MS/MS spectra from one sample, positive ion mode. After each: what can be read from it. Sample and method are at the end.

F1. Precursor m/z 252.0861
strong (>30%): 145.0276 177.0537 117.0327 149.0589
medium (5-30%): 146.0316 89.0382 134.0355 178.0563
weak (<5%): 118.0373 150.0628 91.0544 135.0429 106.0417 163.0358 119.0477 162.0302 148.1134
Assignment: Ion formula C12H14NO5+; adduct and structure open. Retention 2.6 min.
Fragment ions: m/z 177.0537 C10H9O3+ (C2H5NO2 lost); m/z 149.0589 C9H9O2+ (C3H5NO3 lost); m/z 145.0276 C9H5O2+ (C3H9NO3 lost); m/z 117.0327 C8H5O+ (C4H9NO4 lost); m/z 89.0382 C7H5+ (C5H9NO5 lost)

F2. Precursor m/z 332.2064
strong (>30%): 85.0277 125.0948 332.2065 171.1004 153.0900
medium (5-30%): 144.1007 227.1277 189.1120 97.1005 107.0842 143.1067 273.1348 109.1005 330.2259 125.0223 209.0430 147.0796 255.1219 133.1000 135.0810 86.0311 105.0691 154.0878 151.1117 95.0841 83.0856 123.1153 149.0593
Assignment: Fragments are those of a acylcarnitine. Mass fits CAR 9:1;O2, C16H29NO6, as [M+H]+. The places of the oxygens and of any double bond are not determined. Retention 3.0 min.
Fragment ions: m/z 332.2065 C16H30NO6+ precursor; m/z 255.1219 C13H19O5+ (C3H11NO lost); m/z 227.1277 C12H19O4+ (C4H11NO2 lost); m/z 189.1120 C9H17O4+ (C7H13NO2 lost); m/z 171.1004 C9H15O3+ (C7H15NO3 lost); m/z 153.0900 C9H13O2+ (C7H17NO4 lost); m/z 151.1117 C10H15O+ (C6H15NO5 lost); m/z 149.0593 C9H9O2+ (C7H21NO4 lost); m/z 147.0796 C10H11O+ (C6H19NO5 lost); m/z 144.1007 C7H14NO2+ (C9H16O4 lost); m/z 143.1067 C8H15O2+ (C8H15NO4 lost); m/z 133.1000 C10H13+ (C6H17NO6 lost); m/z 125.0948 C8H13O+; m/z 125.0223 C6H5O3+; m/z 123.1153 C9H15+; m/z 109.1005 C8H13+; m/z 107.0842 C8H11+; m/z 105.0691 C8H9+; m/z 97.1005 C7H13+; m/z 95.0841 C7H11+; m/z 85.0277 C4H5O2+; m/z 83.0856 C6H11+

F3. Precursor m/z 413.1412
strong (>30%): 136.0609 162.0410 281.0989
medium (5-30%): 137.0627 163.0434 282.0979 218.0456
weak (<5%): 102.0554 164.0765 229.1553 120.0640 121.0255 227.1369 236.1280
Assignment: [M+H]+, C15H20N6O8, c12ncn(C3OC(CO)C(O)C3O)c1ncnc2NC(=O)NC(C(=O)O)C(C)O, N6-Threonylcarbamoyladenosine [level 2]. Compound class: Nucleosides, nucleotides, and analogues / Purine nucleosides. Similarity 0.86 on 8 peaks. Retention 2.0 min.
Fragment ions: m/z 282.0979 C14H12N5O2+ (CH9NO6 lost); m/z 281.0989 C10H13N6O4+ from *n1cnc2c(NC(=O)NC(C(=O)O)C(C)O)ncnc21; m/z 162.0410 C6H4N5O+; m/z 136.0609 C5H6N5+ protonated adenine; m/z 120.0640 C4H10NO3+ from *NC(C(=O)O)C(C)O; m/z 102.0554 C4H8NO2+

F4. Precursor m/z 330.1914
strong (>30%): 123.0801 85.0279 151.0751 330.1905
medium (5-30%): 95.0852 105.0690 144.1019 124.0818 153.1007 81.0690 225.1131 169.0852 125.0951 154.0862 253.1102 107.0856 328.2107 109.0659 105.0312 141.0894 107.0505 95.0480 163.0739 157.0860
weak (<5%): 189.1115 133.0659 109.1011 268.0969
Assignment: acylcarnitine; CAR 9:2;O2; C16H27NO6; [M+H]+. Retention 2.6 min.
Fragment ions: m/z 330.1905 C16H28NO6+ precursor; m/z 225.1131 C15H15NO+•; m/z 189.1115 C9H17O4+ (C7H11NO2 lost); m/z 169.0852 C9H13O3+ (C7H15NO3 lost); m/z 163.0739 C10H11O2+ (C6H17NO4 lost); m/z 157.0860 C8H13O3+ (C8H15NO3 lost); m/z 154.0862 C8H12NO2+ (C8H16O4 lost); m/z 151.0751 C9H11O2+ (C7H17NO4 lost); m/z 144.1019 C7H14NO2+ (C9H14O4 lost); m/z 141.0894 C8H13O2+ (C8H15NO4 lost); m/z 125.0951 C8H13O+; m/z 123.0801 C8H11O+; m/z 109.1011 C8H13+; m/z 107.0856 C8H11+; m/z 105.0690 C8H9+; m/z 95.0852 C7H11+; m/z 95.0480 C6H7O+; m/z 85.0279 C4H5O2+; m/z 81.0690 C6H9+

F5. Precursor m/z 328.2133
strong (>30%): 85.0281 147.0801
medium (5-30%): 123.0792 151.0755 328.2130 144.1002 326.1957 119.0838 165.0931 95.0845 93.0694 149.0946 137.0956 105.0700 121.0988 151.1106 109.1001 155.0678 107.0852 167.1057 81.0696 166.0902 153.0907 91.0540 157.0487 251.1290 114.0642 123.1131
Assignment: Ion formula C17H30NO5+; adduct and structure open. Likely class: Fatty Acyls. Retention 2.8 min.
Fragment ions: m/z 328.2130 C17H30NO5+ precursor; m/z 167.1057 C10H15O2+ (C7H15NO3 lost); m/z 157.0487 C7H9O4+ (C10H21NO lost); m/z 153.0907 C9H13O2+ (C8H17NO3 lost); m/z 151.1106 C10H15O+ (C7H15NO4 lost); m/z 151.0755 C9H11O2+ (C8H19NO3 lost); m/z 149.0946 C10H13O+ (C7H17NO4 lost); m/z 147.0801 C10H11O+ (C7H19NO4 lost); m/z 144.1002 C7H14NO2+ (C10H16O3 lost); m/z 137.0956 C9H13O+ (C8H17NO4 lost); m/z 123.0792 C8H11O+; m/z 109.1001 C8H13+; m/z 107.0852 C8H11+; m/z 105.0700 C8H9+; m/z 95.0845 C7H11+; m/z 93.0694 C7H9+; m/z 91.0540 C7H7+; m/z 85.0281 C4H5O2+; m/z 81.0696 C6H9+

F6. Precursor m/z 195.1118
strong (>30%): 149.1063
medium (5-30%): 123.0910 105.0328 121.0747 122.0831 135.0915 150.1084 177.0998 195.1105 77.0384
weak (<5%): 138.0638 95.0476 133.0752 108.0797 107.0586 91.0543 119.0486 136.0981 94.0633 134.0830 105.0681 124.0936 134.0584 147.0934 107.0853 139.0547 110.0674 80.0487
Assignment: Ion C10H15N2O2+, likely [M+H]+ of C10H14N2O2; structure open. Likely class: Diazines. Retention 2.7 min.
Candidates for C10H14N2O2 [M+H]+, with the chance of each: 4-(5,6-dimethylpyrazin-2-yl)butanoic acid, Cc1ncc(CCCC(=O)O)nc1C 0.10; Cc1cnc(C)c(CCCC(=O)O)n1 (in silico) 0.07; Cc1cnc(CCCC(=O)O)c(C)n1 (in silico) 0.04; something else 0.79
Fragment ions: m/z 195.1105 C10H15N2O2+ precursor; m/z 149.1063 C9H13N2+ (CH2O2 lost); m/z 135.0915 C8H11N2+ (C2H4O2 lost); m/z 123.0910 C7H11N2+ (C3H4O2 lost); m/z 122.0831 C7H10N2+•; m/z 121.0747 C7H9N2+ (C3H6O2 lost); m/z 105.0328 C7H5O+ (C3H10N2O lost); m/z 77.0384 C6H5+ (C4H10N2O2 lost)

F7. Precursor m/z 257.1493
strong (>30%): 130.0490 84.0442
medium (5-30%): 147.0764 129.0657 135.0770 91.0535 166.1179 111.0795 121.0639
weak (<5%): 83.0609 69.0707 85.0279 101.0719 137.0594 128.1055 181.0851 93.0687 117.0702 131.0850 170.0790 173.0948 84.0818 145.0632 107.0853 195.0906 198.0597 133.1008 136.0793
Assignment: Ion C12H21N2O4+, likely [M+H]+ of C12H20N2O4; structure open. Likely class: Carboxylic acids and derivatives. Retention 2.6 min.
Candidates for C12H20N2O4 [M+H]+, with the chance of each: N(2)-[(2E)-3-methylhex-2-enoyl]-glutamine, CCCC(C)=CC(=O)NC(CCC(N)=O)C(=O)O 0.15; 5-amino-2-(hept-2-enoylamino)-5-oxopentanoic acid, CCCCC=CC(=O)NC(CCC(N)=O)C(=O)O (in silico) 0.14; something else 0.71
Fragment ions: m/z 181.0851 C10H13O3+ (C2H8N2O lost); m/z 147.0764 C5H11N2O3+ (C7H10O lost); m/z 137.0594 C8H9O2+ (C4H12N2O2 lost); m/z 130.0490 C5H8NO3+ (C7H13NO lost); m/z 129.0657 C5H9N2O2+ (C7H12O2 lost); m/z 128.1055 C7H14NO+ (C5H7NO3 lost); m/z 121.0639 C8H9O+ (C4H12N2O3 lost); m/z 111.0795 C7H11O+ (C5H10N2O3 lost); m/z 91.0535 C7H7+ (C5H14N2O4 lost); m/z 85.0279 C4H5O2+ (C8H16N2O2 lost); m/z 84.0442 C4H6NO+ (C8H15NO3 lost); m/z 83.0609 C4H7N2+ (C8H14O4 lost)

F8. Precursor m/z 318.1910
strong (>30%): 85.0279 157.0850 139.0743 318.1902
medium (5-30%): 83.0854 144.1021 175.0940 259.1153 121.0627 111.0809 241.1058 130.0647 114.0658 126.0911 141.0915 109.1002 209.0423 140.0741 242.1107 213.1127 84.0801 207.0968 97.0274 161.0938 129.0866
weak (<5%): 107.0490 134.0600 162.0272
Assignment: CAR 8:1;O2, C15H27NO6, [M+H]+; acylcarnitine by its class-specific fragments. Retention 2.4 min.
Fragment ions: m/z 318.1902 C15H28NO6+ precursor; m/z 259.1153 C12H19O6+ (C3H9N lost); m/z 241.1058 C12H17O5+ (C3H11NO lost); m/z 157.0850 C8H13O3+ (C7H15NO3 lost); m/z 144.1021 C7H14NO2+ (C8H14O4 lost); m/z 139.0743 C8H11O2+ (C7H17NO4 lost); m/z 134.0600 C8H8NO+ (C7H20O5 lost); m/z 130.0647 C9H8N+ (C6H20O6 lost); m/z 126.0911 C7H12NO+ (C8H16O5 lost); m/z 111.0809 C7H11O+; m/z 109.1002 C8H13+; m/z 107.0490 C7H7O+; m/z 97.0274 C5H5O2+; m/z 85.0279 C4H5O2+; m/z 84.0801 C5H10N+; m/z 83.0854 C6H11+

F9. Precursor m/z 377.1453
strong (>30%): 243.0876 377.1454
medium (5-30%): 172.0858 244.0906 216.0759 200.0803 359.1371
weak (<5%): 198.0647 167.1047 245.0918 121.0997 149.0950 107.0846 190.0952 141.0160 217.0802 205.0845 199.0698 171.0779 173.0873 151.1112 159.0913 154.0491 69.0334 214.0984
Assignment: Level 3: C17H20N4O6 | [M+H]+ | Riboflavin or isomer | Cc1cc2nc3c(=O)[nH]c(=O)nc-3n(CC(O)C(O)C(O)CO)c2cc1C. (Organoheterocyclic compounds > Pteridines and derivatives). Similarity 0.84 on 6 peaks. Retention 2.8 min.
Fragment ions: m/z 377.1454 C17H21N4O6+ precursor; m/z 200.0803 C11H10N3O+ (C6H11NO5 lost); m/z 198.0647 C11H8N3O+ (C6H13NO5 lost); m/z 172.0858 C10H10N3+; m/z 69.0334 C4H5O+

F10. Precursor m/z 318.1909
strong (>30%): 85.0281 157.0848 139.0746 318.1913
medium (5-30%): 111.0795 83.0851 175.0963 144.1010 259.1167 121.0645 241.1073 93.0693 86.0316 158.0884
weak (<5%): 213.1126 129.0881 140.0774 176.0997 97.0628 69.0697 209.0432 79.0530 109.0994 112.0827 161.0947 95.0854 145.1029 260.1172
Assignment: Level 3: CAR 8:1;O2 | C15H27NO6 | [M+H]+. Retention 2.5 min.
Fragment ions: m/z 318.1913 C15H28NO6+ precursor; m/z 259.1167 C12H19O6+ (C3H9N lost); m/z 241.1073 C12H17O5+ (C3H11NO lost); m/z 175.0963 C8H15O4+ (C7H13NO2 lost); m/z 157.0848 C8H13O3+ (C7H15NO3 lost); m/z 144.1010 C7H14NO2+ (C8H14O4 lost); m/z 139.0746 C8H11O2+ (C7H17NO4 lost); m/z 121.0645 C8H9O+ (C7H19NO5 lost); m/z 111.0795 C7H11O+; m/z 93.0693 C7H9+; m/z 85.0281 C4H5O2+; m/z 83.0851 C6H11+

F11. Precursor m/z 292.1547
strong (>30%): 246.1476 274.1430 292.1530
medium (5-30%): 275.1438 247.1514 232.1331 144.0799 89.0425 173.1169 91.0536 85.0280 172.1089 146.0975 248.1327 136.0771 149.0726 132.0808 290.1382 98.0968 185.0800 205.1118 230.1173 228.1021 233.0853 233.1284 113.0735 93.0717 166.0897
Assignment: Ion C16H22NO4+, likely [M+H]+ of C16H21NO4; structure open. Retention 2.3 min.
Fragment ions: m/z 292.1530 C16H22NO4+ precursor; m/z 274.1430 C16H20NO3+ (H2O lost); m/z 246.1476 C15H20NO2+ (CH2O2 lost); m/z 232.1331 C14H18NO2+ (C2H4O2 lost); m/z 230.1173 C14H16NO2+ (C2H6O2 lost); m/z 228.1021 C14H14NO2+ (C2H8O2 lost); m/z 185.0800 C9H13O4+ (C7H9N lost); m/z 173.1169 C9H17O3+ (C7H5NO lost); m/z 144.0799 C10H10N+ (C6H12O4 lost); m/z 132.0808 C9H10N+ (C7H12O4 lost); m/z 98.0968 C6H12N+ (C10H10O4 lost); m/z 91.0536 C7H7+; m/z 85.0280 C4H5O2+

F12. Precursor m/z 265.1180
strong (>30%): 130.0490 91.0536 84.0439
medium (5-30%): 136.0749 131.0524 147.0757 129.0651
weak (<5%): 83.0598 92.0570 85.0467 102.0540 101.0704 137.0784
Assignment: Putatively Phenylacetylglutamine (C13H16N2O4, [M+H]+): NC(=O)CCC(NC(=O)Cc1ccccc1)C(=O)O. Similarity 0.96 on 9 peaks. Retention 1.7 min.
Fragment ions: m/z 147.0757 C5H11N2O3+ from *NC(CCC(N)=O)C(=O)O; m/z 136.0749 C8H10NO+ from *NC(=O)Cc1ccccc1; m/z 130.0490 C5H8NO3+ from *C(CCC(N)=O)C(=O)O; m/z 129.0651 C5H9N2O2+ (C8H8O2 lost); m/z 102.0540 C4H8NO2+ (C9H9NO2 lost); m/z 101.0704 C4H9N2O+ (C9H8O3 lost); m/z 91.0536 C7H7+ benzyl/tropylium; m/z 84.0439 C4H6NO+ (C9H11NO3 lost); m/z 83.0598 C4H7N2+ (C9H10O4 lost)

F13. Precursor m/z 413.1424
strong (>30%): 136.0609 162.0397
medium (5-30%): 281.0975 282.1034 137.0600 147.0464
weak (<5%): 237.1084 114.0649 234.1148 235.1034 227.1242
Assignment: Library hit: N6-Threonylcarbamoyladenosine; C15H20N6O8; [M+H]+; CC(O)C(NC(=O)Nc1ncnc2c1ncn2C1OC(CO)C(O)C1O)C(=O)O. Belongs to Nucleosides, nucleotides, and analogues > Purine nucleosides. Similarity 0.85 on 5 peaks. Retention 2.0 min.
Fragment ions: m/z 281.0975 C10H13N6O4+ from *n1cnc2c(NC(=O)NC(C(=O)O)C(C)O)ncnc21; m/z 137.0600 C8H9O2+; m/z 136.0609 C5H6N5+ protonated adenine

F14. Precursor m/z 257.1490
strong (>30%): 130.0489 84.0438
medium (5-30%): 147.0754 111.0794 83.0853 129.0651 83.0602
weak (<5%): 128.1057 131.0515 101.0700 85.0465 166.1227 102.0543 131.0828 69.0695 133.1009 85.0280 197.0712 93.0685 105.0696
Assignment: Ion C12H21N2O4+, likely [M+H]+ of C12H20N2O4; structure open. Likely class: Carboxylic acids and derivatives. Retention 2.9 min.
Candidates for C12H20N2O4 [M+H]+, with the chance of each: N(2)-[(2E)-3-methylhex-2-enoyl]-glutamine, CCCC(C)=CC(=O)NC(CCC(N)=O)C(=O)O 0.17; 5-amino-2-(hept-2-enoylamino)-5-oxopentanoic acid, CCCCC=CC(=O)NC(CCC(N)=O)C(=O)O (in silico) 0.06; something else 0.77
Fragment ions: m/z 147.0754 C5H11N2O3+ (C7H10O lost); m/z 130.0489 C5H8NO3+ (C7H13NO lost); m/z 129.0651 C5H9N2O2+ (C7H12O2 lost); m/z 128.1057 C7H14NO+ (C5H7NO3 lost); m/z 111.0794 C7H11O+ (C5H10N2O3 lost); m/z 84.0438 C4H6NO+ (C8H15NO3 lost); m/z 83.0853 C6H11+ (C6H10N2O4 lost); m/z 83.0602 C4H7N2+ (C8H14O4 lost)

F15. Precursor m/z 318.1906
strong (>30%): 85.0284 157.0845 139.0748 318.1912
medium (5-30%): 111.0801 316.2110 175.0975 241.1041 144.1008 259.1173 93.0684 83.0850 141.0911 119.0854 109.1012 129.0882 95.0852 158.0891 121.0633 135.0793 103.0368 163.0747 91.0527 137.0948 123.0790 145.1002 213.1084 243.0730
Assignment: Lipid: CAR 8:1;O2 (C15H27NO6, [M+H]+). Retention 2.4 min.
Fragment ions: m/z 318.1912 C15H28NO6+ precursor; m/z 259.1173 C12H19O6+ (C3H9N lost); m/z 163.0747 C10H11O2+ (C5H17NO4 lost); m/z 157.0845 C8H13O3+ (C7H15NO3 lost); m/z 145.1002 C11H13+ (C4H15NO6 lost); m/z 144.1008 C7H14NO2+ (C8H14O4 lost); m/z 141.0911 C8H13O2+ (C7H15NO4 lost); m/z 139.0748 C8H11O2+ (C7H17NO4 lost); m/z 137.0948 C9H13O+ (C6H15NO5 lost); m/z 135.0793 C9H11O+ (C6H17NO5 lost); m/z 123.0790 C8H11O+ (C7H17NO5 lost); m/z 121.0633 C8H9O+ (C7H19NO5 lost); m/z 119.0854 C9H11+ (C6H17NO6 lost); m/z 111.0801 C7H11O+; m/z 109.1012 C8H13+; m/z 95.0852 C7H11+; m/z 93.0684 C7H9+; m/z 85.0284 C4H5O2+; m/z 83.0850 C6H11+

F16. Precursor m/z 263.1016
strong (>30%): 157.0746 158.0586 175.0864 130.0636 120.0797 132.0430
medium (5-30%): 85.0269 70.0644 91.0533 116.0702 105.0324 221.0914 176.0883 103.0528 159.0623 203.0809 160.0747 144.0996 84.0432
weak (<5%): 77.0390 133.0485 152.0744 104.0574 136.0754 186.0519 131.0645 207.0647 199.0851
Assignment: Ion C13H15N2O4+, likely [M+H]+ of C13H14N2O4; structure open. Retention 2.1 min.
Candidates for C13H14N2O4 [M+H]+, with the chance of each: 2-acetamido-3-(2-oxo-1,3-dihydroindol-3-yl)propanoic acid, CC(=O)NC(CC1C(=O)Nc2ccccc21)C(=O)O 0.30; CC(=O)N1C(C(=O)O)CC2(O)c3ccccc3NC12 0.15; something else 0.55
Fragment ions: m/z 221.0914 C11H13N2O3+ (C2H2O lost); m/z 203.0809 C11H11N2O2+ (C2H4O2 lost); m/z 175.0864 C10H11N2O+ (C3H4O3 lost); m/z 160.0747 C10H10NO+ (C3H5NO3 lost); m/z 158.0586 C10H8NO+ (C3H7NO3 lost); m/z 157.0746 C10H9N2+ (C3H6O4 lost); m/z 132.0430 C8H6NO+ (C5H9NO3 lost); m/z 130.0636 C9H8N+ (C4H7NO4 lost); m/z 120.0797 C8H10N+ (C5H5NO4 lost); m/z 116.0702 C5H10NO2+ (C8H5NO2 lost); m/z 105.0324 C7H5O+ (C6H10N2O3 lost); m/z 103.0528 C8H7+ (C5H8N2O4 lost); m/z 91.0533 C7H7+ (C6H8N2O4 lost); m/z 84.0432 C4H6NO+ (C9H9NO3 lost); m/z 77.0390 C6H5+ (C7H10N2O4 lost); m/z 70.0644 C4H8N+ (C9H7NO4 lost)

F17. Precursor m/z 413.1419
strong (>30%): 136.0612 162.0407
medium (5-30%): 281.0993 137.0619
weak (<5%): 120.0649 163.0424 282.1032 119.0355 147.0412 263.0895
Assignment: N6-Threonylcarbamoyladenosine, C15H20N6O8, [M+H]+, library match (level 2). SMILES CC(O)C(NC(=O)Nc1ncnc2c1ncn2C1OC(CO)C(O)C1O)C(=O)O. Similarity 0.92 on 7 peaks. Retention 2.2 min.
Fragment ions: m/z 162.0407 C6H4N5O+; m/z 136.0612 C5H6N5+ protonated adenine; m/z 120.0649 C4H10NO3+ from *NC(C(=O)O)C(C)O; m/z 119.0355 C5H3N4+

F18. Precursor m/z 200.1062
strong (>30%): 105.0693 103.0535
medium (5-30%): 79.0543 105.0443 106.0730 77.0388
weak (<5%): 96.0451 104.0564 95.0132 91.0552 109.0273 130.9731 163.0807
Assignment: Ion formula C13H14NO+; adduct and structure open. Retention 2.4 min.
Fragment ions: m/z 105.0693 C8H9+ (C5H5NO lost); m/z 103.0535 C8H7+ (C5H7NO lost); m/z 79.0543 C6H7+ (C7H7NO lost); m/z 77.0388 C6H5+ (C7H9NO lost)

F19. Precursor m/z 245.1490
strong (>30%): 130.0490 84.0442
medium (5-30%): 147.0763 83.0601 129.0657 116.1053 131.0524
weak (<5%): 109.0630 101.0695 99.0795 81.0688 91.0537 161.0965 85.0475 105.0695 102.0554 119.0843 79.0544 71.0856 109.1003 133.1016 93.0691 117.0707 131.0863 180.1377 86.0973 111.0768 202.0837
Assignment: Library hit: CCCCCC(=O)NC(CCC(N)=O)C(=O)O; C11H20N2O4; [M+H]+. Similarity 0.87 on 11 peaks. Retention 2.5 min.
Fragment ions: m/z 147.0763 C5H11N2O3+ from *NC(CCC(N)=O)C(=O)O; m/z 130.0490 C5H8NO3+ from *C(CCC(N)=O)C(=O)O; m/z 129.0657 C5H9N2O2+ (C6H12O2 lost); m/z 102.0554 C4H8NO2+ (C7H13NO2 lost); m/z 101.0695 C4H9N2O+ (C7H12O3 lost); m/z 99.0795 C6H11O+ from *C(=O)CCCCC; m/z 84.0442 C4H6NO+ (C7H15NO3 lost); m/z 83.0601 C4H7N2+ (C7H14O4 lost); m/z 71.0856 C5H11+ from *CCCCC

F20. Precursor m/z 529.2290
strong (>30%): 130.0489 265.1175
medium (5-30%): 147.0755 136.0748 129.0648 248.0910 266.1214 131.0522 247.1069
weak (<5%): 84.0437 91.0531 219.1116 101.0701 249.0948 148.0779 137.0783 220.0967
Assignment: Ion formula C26H33N4O8+; adduct and structure open. Likely class: Carboxylic acids and derivatives. Retention 1.7 min.
Candidates for C13H16N2O4 [2M+H]+, with the chance of each: Phenylacetylglutamine, NC(=O)CCC(NC(=O)Cc1ccccc1)C(=O)O 0.30; something else 0.70
Fragment ions: m/z 265.1175 C13H17N2O4+; m/z 248.0910 C13H14NO4+; m/z 247.1069 C13H15N2O3+; m/z 147.0755 C5H11N2O3+; m/z 136.0748 C8H10NO+; m/z 130.0489 C5H8NO3+; m/z 129.0648 C5H9N2O2+

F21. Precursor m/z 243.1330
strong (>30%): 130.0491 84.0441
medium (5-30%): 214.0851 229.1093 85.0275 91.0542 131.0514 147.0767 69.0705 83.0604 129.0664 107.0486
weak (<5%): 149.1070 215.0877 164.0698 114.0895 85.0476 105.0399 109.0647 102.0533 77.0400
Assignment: Ion C11H19N2O4+, likely [M+H]+ of C11H18N2O4; structure open. Retention 1.8 min.
Candidates for C11H18N2O4 [M+H]+, with the chance of each: 5-amino-2-(hex-2-enoylamino)-5-oxopentanoic acid, CCCC=CC(=O)NC(CCC(N)=O)C(=O)O (in silico) 0.19; something else 0.81
Fragment ions: m/z 164.0698 C9H10NO2+ (C2H9NO2 lost); m/z 149.1070 C9H13N2+ (C2H6O4 lost); m/z 147.0767 C5H11N2O3+ (C6H8O lost); m/z 130.0491 C5H8NO3+ (C6H11NO lost); m/z 107.0486 C7H7O+ (C4H12N2O3 lost); m/z 91.0542 C7H7+ (C4H12N2O4 lost); m/z 85.0275 C4H5O2+ (C7H14N2O2 lost); m/z 84.0441 C4H6NO+ (C7H13NO3 lost); m/z 83.0604 C4H7N2+ (C7H12O4 lost); m/z 69.0705 C5H9+ (C6H10N2O4 lost)

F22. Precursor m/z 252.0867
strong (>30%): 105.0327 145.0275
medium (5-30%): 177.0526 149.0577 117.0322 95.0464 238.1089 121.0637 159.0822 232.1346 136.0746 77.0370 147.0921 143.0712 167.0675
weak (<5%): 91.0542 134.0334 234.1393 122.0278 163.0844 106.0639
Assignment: Ion formula C12H14NO5+; adduct and structure open. Retention 2.2 min.
Fragment ions: m/z 177.0526 C10H9O3+ (C2H5NO2 lost); m/z 145.0275 C9H5O2+ (C3H9NO3 lost); m/z 136.0746 C8H10NO+ (C4H4O4 lost); m/z 121.0637 C8H9O+ (C4H5NO4 lost); m/z 117.0322 C8H5O+ (C4H9NO4 lost); m/z 106.0639 C7H8N+ (C5H6O5 lost); m/z 105.0327 C7H5O+ (C5H9NO4 lost); m/z 91.0542 C7H7+ (C5H7NO5 lost)

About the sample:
Organism: Homo sapiens
Acquired on: maXis
Treatment: storage in freezer for 3 months
Material: urine
Dataset: Urine Storage Study 5.16.22
Keywords: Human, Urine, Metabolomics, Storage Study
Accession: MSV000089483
